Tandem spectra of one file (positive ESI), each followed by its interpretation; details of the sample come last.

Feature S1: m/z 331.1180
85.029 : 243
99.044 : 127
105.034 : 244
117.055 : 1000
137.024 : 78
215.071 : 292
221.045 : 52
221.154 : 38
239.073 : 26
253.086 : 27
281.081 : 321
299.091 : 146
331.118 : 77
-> Main product ions: 281.081 C17H13O4+, 215.071 C13H11O3+, 117.055 C5H9O3+, 105.034 C7H5O+. C18H19O6+; most likely C18H18O6 as [M+H]+. No structure assigned. Elutes at 547 s.

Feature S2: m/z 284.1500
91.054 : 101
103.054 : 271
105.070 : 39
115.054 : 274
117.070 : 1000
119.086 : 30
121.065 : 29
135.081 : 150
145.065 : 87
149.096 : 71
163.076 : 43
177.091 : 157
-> Fragment formulas: 117.070 C9H9+, 115.054 C9H7+. Tentative composition C14H22NO5+. Elutes at 541 s.

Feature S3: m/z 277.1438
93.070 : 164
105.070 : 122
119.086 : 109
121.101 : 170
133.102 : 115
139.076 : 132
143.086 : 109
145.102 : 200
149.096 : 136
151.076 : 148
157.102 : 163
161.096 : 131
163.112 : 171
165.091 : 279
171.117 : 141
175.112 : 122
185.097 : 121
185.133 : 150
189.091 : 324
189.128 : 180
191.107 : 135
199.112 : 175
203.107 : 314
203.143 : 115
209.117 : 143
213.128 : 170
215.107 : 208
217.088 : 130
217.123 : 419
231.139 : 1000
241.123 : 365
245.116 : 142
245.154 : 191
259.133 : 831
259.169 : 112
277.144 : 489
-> Fragments: 259.133 C16H19O3+, 231.139 C15H19O2+, 217.123 C14H17O2+. C16H21O4+; most likely C16H20O4 as [M+H]+. No structure assigned. Elutes at 544 s.
Possible structures (probability): 0.21 CC1=C(C)C(=O)C(CCC2(C)CCC(=O)O2)=C(C)C1=O as [M+H]+; 0.16 CC(=CCC1=C(C)C(=O)C(C)=C(C)C1=O)CCC(=O)O as [M+H]+; 0.07 Tocopheronic acid, CC1=C(C)C(=O)C(CCC(C)(O)CCC(=O)O)=C(C)C1=O as [M+H-H2O]+; 0.56 not listed

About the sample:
Source given for the study: environmental samples
Acquired on: Q Exactive
Setting: coral reef, Moorea
Material: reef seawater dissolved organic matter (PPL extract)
Extract: solid-phase extraction (PPL)
Project: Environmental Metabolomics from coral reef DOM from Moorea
